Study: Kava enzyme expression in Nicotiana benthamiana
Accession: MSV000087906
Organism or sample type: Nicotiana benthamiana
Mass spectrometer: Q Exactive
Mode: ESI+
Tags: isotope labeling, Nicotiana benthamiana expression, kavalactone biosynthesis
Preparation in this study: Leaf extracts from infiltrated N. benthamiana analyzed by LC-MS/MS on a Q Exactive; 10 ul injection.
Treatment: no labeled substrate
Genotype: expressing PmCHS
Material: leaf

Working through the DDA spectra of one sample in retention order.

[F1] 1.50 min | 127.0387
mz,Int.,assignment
53.0388,14,C4H5+
71.0491,20,C4H7O+
81.0334,54,C5H5O+
99.0439,100,C5H7O2+
109.0282,18,C6H5O2+
127.0389,24,precursor
What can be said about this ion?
Composition C6H7O3+; not identified further. Estimated probability 1.00.

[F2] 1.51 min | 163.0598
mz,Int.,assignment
85.0283,31,C4H5O2+
97.9912,6,
99.0439,43,C5H7O2+
103.0388,100,C4H7O3+
106.0650,13,
119.0175,9,
127.0388,69,C6H7O3+
128.0228,7,
130.0649,16,
132.0806,42,
What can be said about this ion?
Composition C6H11O5+; not identified further. Estimated probability 1.00.

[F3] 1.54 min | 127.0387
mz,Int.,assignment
53.0388,14,C4H5+
71.0491,22,C4H7O+
81.0334,49,C5H5O+
84.0147,4,
99.0439,100,C5H7O2+
109.0284,19,C6H5O2+
127.0389,29,precursor
Identity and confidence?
Composition C6H7O3+; not identified further. Estimated probability 1.00.

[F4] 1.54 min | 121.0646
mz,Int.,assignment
77.0384,1,
90.0007,1,
91.0541,26,C7H7+
93.0698,38,C7H9+
95.0490,14,C6H7O+
103.0540,29,C8H7+
105.0445,5,
121.0646,100,precursor
What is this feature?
Composition C8H9O+; not identified further. Estimated probability 1.00.

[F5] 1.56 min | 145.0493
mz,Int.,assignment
53.0388,3,C4H5+
71.0491,12,C4H7O+
81.0334,17,C5H5O+
85.0283,30,C4H5O2+
99.0439,100,C5H7O2+
103.0388,36,C4H7O3+
109.0283,7,C6H5O2+
121.9657,4,
127.0388,33,C6H7O3+
145.0493,5,precursor
What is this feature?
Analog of 4-Hydroxy-6-methyl-2-pyrone (Cc1cc(O)cc(=O)o1); mass difference +18.0106, +H2O. Ion formula C6H9O4+. Reads as water added: a hydrated form, or a less dehydrated ion of the same compound. The link is tentative.

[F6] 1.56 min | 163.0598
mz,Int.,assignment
85.0283,31,C4H5O2+
97.9912,9,
99.0439,44,C5H7O2+
103.0388,100,C4H7O3+
106.0650,22,
119.0175,16,
120.0806,9,
127.0388,66,C6H7O3+
130.0649,30,
132.0806,72,
What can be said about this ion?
Composition C6H11O5+; not identified further. Estimated probability 1.00.

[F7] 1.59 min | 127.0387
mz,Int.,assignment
53.0388,12,C4H5+
55.0179,7,C3H3O+
69.0333,5,C4H5O+
71.0491,22,C4H7O+
81.0334,52,C5H5O+
84.0149,19,
93.0201,21,
99.0439,68,C5H7O2+
109.0283,41,C6H5O2+
127.0388,100,precursor
Which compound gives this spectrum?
Composition C6H7O3+; not identified further. Estimated probability 1.00.

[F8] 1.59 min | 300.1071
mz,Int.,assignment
85.0282,41,C4H5O2+
94.0650,11,
118.0649,22,C8H8N+
120.0442,20,C7H6NO+
138.0547,100,C7H8NO2+
150.0547,20,C8H8NO2+
162.0546,25,C9H8NO2+
180.0651,33,C9H10NO3+
204.0651,10,C11H10NO3+
246.0756,11,C13H12NO4+
Which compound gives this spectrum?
Formula C13H17NO7, ion [M+H]+. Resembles N-(4-carboxyphenyl)hexopyranosylamine (O=C(O)c1ccc(NC2OC(CO)C(O)C(O)C2O)cc1) but not peak for peak; possibly an isomer. Class: Benzenoids / Benzene and substituted derivatives.

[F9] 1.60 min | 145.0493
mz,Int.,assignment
71.0491,22,C4H7O+
81.0333,13,C5H5O+
85.0283,22,C4H5O2+
99.0439,100,C5H7O2+
103.0388,17,C4H7O3+
109.0285,4,C6H5O2+
121.9659,15,
122.0191,10,
127.0388,30,C6H7O3+
145.0493,12,precursor
What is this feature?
Composition C6H9O4+; not identified further. Estimated probability 1.00.

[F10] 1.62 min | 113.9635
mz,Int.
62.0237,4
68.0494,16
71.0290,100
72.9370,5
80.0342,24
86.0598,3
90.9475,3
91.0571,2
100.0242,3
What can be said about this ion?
No annotation.

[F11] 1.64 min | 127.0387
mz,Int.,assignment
53.0388,6,C4H5+
56.9650,6,
71.0491,14,C4H7O+
75.0096,9,
81.0334,28,C5H5O+
84.0148,25,
93.0201,13,
99.0439,22,C5H7O2+
109.0283,47,C6H5O2+
127.0388,100,precursor
Identity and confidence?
Composition C6H7O3+; not identified further. Estimated probability 1.00.

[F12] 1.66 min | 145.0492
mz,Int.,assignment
71.0491,23,C4H7O+
81.0143,4,
81.0334,12,C5H5O+
85.0282,15,C4H5O2+
99.0439,100,C5H7O2+
103.0388,7,C4H7O3+
121.9660,21,
122.0190,16,
127.0388,28,C6H7O3+
145.0493,17,precursor
Which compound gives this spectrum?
Composition C6H9O4+; not identified further. Estimated probability 1.00.
